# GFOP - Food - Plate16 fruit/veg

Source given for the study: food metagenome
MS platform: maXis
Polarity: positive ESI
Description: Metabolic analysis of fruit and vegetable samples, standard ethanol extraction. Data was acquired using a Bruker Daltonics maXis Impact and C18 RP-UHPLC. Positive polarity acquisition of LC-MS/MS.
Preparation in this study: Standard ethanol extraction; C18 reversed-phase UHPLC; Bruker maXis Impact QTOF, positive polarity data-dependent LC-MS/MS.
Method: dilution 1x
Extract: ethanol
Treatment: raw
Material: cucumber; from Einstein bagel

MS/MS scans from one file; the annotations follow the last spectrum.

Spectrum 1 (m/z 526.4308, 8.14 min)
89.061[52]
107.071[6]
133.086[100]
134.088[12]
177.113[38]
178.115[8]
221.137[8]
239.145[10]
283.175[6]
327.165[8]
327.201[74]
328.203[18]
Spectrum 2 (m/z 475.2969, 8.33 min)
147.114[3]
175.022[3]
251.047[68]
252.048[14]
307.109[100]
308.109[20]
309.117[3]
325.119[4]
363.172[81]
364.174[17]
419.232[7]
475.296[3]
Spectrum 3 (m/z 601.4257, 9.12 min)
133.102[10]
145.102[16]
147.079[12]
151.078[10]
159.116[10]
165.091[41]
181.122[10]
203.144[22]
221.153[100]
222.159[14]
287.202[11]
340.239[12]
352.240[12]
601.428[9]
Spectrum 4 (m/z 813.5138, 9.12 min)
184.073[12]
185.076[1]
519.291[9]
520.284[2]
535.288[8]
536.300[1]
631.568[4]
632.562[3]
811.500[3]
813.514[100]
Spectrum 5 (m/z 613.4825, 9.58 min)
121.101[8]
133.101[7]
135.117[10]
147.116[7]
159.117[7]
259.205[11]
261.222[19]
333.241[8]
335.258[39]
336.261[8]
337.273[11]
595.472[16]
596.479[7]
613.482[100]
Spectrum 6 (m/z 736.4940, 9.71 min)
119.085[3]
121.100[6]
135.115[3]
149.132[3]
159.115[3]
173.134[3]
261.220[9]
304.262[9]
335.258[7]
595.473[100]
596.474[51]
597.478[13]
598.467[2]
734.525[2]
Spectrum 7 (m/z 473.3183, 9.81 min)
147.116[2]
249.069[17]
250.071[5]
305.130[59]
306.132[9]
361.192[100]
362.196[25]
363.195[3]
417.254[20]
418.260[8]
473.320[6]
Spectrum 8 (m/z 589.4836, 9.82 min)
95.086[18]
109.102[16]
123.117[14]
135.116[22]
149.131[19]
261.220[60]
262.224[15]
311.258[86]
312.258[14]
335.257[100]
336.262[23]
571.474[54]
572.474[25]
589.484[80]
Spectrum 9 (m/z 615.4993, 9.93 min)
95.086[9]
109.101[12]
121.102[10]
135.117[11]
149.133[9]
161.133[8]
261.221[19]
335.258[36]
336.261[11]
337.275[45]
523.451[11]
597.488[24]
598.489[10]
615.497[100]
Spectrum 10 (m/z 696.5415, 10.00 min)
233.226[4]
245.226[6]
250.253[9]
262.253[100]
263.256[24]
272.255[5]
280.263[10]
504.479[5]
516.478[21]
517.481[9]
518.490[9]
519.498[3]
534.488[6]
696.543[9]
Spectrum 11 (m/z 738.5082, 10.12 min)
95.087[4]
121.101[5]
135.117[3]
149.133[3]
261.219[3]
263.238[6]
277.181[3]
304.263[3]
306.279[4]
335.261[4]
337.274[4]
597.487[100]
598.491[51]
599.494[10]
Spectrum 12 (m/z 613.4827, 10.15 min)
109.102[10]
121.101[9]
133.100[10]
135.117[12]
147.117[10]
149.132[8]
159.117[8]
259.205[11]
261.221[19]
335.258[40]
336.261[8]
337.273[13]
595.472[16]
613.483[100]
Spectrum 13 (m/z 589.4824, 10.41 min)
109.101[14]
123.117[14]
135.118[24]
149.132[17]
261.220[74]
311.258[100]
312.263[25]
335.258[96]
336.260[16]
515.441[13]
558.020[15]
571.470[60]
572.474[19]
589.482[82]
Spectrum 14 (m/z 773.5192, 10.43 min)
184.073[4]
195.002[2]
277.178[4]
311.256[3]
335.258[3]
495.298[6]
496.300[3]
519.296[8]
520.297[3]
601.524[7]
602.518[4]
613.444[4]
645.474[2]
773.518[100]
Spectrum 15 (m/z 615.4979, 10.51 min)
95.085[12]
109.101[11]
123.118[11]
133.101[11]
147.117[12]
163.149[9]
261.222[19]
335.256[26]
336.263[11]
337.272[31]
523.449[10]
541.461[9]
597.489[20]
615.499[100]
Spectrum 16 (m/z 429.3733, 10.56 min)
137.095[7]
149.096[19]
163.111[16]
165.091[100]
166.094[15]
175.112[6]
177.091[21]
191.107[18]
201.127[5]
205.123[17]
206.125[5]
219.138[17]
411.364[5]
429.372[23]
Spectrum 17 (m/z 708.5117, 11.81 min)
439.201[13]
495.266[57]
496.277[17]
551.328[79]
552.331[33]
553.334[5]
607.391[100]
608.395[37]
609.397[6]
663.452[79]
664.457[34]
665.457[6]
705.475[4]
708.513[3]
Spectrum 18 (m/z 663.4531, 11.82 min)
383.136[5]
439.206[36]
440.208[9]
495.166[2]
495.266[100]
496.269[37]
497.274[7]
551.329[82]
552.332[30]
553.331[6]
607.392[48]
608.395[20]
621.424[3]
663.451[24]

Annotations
1 (526.4308): Ion C27H60NO8+, likely [M+NH4]+ of C27H56O8; structure open.
Annotated peaks: 327.201: C14H31O8+; 283.175: C12H27O7+; 107.071: C4H11O3+
Possible structures for C27H56O8 [M+NH4]+ (probability): CCCCCCCCCCCCCOCCOCCOCCOCCOCCOCCOCCO 19%; CCCCCCCCCCCC(C)OCCOCCOCCOCCOCCOCCOCCO (in silico) 10%; not listed 71%
2 (475.2969): Ion C28H44O4P+, likely [M+H]+ of C28H43O4P; structure open. Likely class: Organic phosphoric acids and derivatives.
Annotated peaks: 475.296: C28H44O4P+ precursor; 363.172: C20H28O4P+; 307.109: C16H20O4P+; 251.047: C12H12O4P+
Possible structures for C28H43O4P [M+H]+ (probability): bis(2,4-ditert-butylphenyl) hydrogen phosphate, CC(C)(C)c1ccc(OP(=O)(O)Oc2ccc(C(C)(C)C)cc2C(C)(C)C)c(C(C)(C)C)c1 30%; bis(2,6-ditert-butylphenyl) hydrogen phosphate, CC(C)(C)c1cccc(C(C)(C)C)c1OP(=O)(O)Oc1c(C(C)(C)C)cccc1C(C)(C)C 7%; CC(C)(C)CC(C)(C)c1ccc(OP(=O)(O)Oc2ccc(C(C)(C)CC(C)(C)C)cc2)cc1 4%; bis(3,5-ditert-butylphenyl) hydrogen phosphate, CC(C)(C)c1cc(OP(=O)(O)Oc2cc(C(C)(C)C)cc(C(C)(C)C)c2)cc(C(C)(C)C)c1 3%; not listed 56%
3 (601.4257): Composition C40H57O4+; not identified further. (p = 1.00).
Annotated peaks: 601.428: C40H57O4+ precursor; 352.240: C24H32O2+•; 340.239: C23H32O2+•; 287.202: C19H27O2+; 221.153: C14H21O2+; 203.144: C14H19O+; 181.122: C11H17O2+; 165.091: C10H13O2+; 159.116: C12H15+; 145.102: C11H13+; 133.102: C10H13+
4 (813.5138): No confident match or formula.
5 (613.4825): Composition C39H65O5+; not identified further. (p = 1.00).
Annotated peaks: 613.482: C39H65O5+ precursor; 596.479: C39H64O4+•; 595.472: C39H63O4+; 337.273: C21H37O3+; 335.258: C21H35O3+; 333.241: C21H33O3+; 261.222: C18H29O+; 259.205: C18H27O+; 159.117: C12H15+; 147.116: C11H15+; 135.117: C10H15+; 133.101: C10H13+; 121.101: C9H13+
6 (736.4940): Fragments are those of a phosphatidylethanolamine. Mass fits PE 36:6, C41H70NO8P, as [M+H]+.
Annotated peaks: 595.473: C39H63O4+; 335.258: C21H35O3+; 261.220: C18H29O+
7 (473.3183): Ion C29H46O3P+, likely [M+H]+ of C29H45O3P; structure open. (p = 0.94).
Annotated peaks: 473.320: C29H46O3P+ precursor; 417.254: C25H38O3P+; 361.192: C21H30O3P+; 305.130: C17H22O3P+
Possible structures for C29H45O3P [M+H]+ (probability): CC(C)(C)c1ccc(OP(C)(=O)Oc2ccc(C(C)(C)C)cc2C(C)(C)C)c(C(C)(C)C)c1 25%; bis(2,4-ditert-butylphenyl) methyl phosphite, COP(Oc1ccc(C(C)(C)C)cc1C(C)(C)C)Oc1ccc(C(C)(C)C)cc1C(C)(C)C 14%; Cc1cc(C(C)(C)C)c(OP(O)Oc2ccc(C(C)(C)C)cc2C(C)(C)C)c(C(C)(C)C)c1 11%; not listed 50%
8 (589.4836): Ion C37H65O5+, likely [M+H]+ of C37H64O5; structure open. (p = 1.00).
Annotated peaks: 589.484: C37H65O5+ precursor; 571.474: C37H63O4+; 335.257: C21H35O3+; 311.258: C19H35O3+; 261.220: C18H29O+; 123.117: C9H15+; 95.086: C7H11+
9 (615.4993): Best ion formula, uncertain: C39H67O5+.
Annotated peaks: 615.497: C39H67O5+ precursor; 597.488: C39H65O4+; 523.451: C36H59O2+; 337.275: C21H37O3+; 335.258: C21H35O3+; 261.221: C18H29O+; 161.133: C12H17+; 149.133: C11H17+; 135.117: C10H15+; 121.102: C9H13+; 109.101: C8H13+; 95.086: C7H11+
10 (696.5415): Ion C40H74NO8+, likely [M+H]+ of C40H73NO8; structure open. (p = 0.99).
Annotated peaks: 696.543: C40H74NO8+ precursor; 534.488: C34H64NO3+; 516.478: C34H62NO2+; 504.479: C33H62NO2+; 280.263: C18H34NO+; 262.253: C18H32N+; 250.253: C17H32N+; 245.226: C18H29+
11 (738.5082): Level 3: PE 36:5 | C41H72NO8P | [M+H]+.
Annotated peaks: 597.487: C39H65O4+; 337.274: C21H37O3+; 263.238: C18H31O+; 121.101: C9H13+
12 (613.4827): Composition C39H65O5+; not identified further. (p = 1.00).
Annotated peaks: 613.483: C39H65O5+ precursor; 595.472: C39H63O4+; 337.273: C21H37O3+; 335.258: C21H35O3+; 261.221: C18H29O+; 259.205: C18H27O+; 159.117: C12H15+; 149.132: C11H17+; 147.117: C11H15+; 135.117: C10H15+; 133.100: C10H13+; 121.101: C9H13+; 109.102: C8H13+
13 (589.4824): Composition C37H65O5+; not identified further. Likely class: Glycerolipids.
Annotated peaks: 589.482: C37H65O5+ precursor; 571.470: C37H63O4+; 335.258: C21H35O3+; 311.258: C19H35O3+; 261.220: C18H29O+; 149.132: C11H17+; 135.118: C10H15+; 123.117: C9H15+; 109.101: C8H13+
14 (773.5192): Unknown.
15 (615.4979): Best ion formula, uncertain: C39H67O5+.
Annotated peaks: 615.499: C39H67O5+ precursor; 597.489: C39H65O4+; 541.461: C36H61O3+; 523.449: C36H59O2+; 337.272: C21H37O3+; 335.256: C21H35O3+; 261.222: C18H29O+; 163.149: C12H19+; 147.117: C11H15+; 133.101: C10H13+; 123.118: C9H15+; 109.101: C8H13+; 95.085: C7H11+
16 (429.3733): Composition C29H49O2+; not identified further. (p = 0.96).
Annotated peaks: 429.372: C29H49O2+ precursor; 411.364: C29H47O+; 219.138: C14H19O2+; 205.123: C13H17O2+; 201.127: C14H17O+; 191.107: C12H15O2+; 177.091: C11H13O2+; 175.112: C12H15O+; 165.091: C10H13O2+; 163.111: C11H15O+; 149.096: C10H13O+; 137.095: C9H13O+
17 (708.5117): Unassigned.
18 (663.4531): [M+H]+, C42H63O4P, CC(C)(C)c1ccc(OP(=O)(Oc2ccc(C(C)(C)C)cc2C(C)(C)C)Oc2ccc(C(C)(C)C)cc2C(C)(C)C)c(C(C)(C)C)c1, Tris(2,4-di-tert-butylphenyl)phosphate [level 2] May be an in-source fragment of 17.
Annotated peaks: 663.451: C42H64O4P+ precursor; 607.392: C38H56O4P+; 551.329: C34H48O4P+; 495.266: C30H40O4P+; 439.206: C26H32O4P+
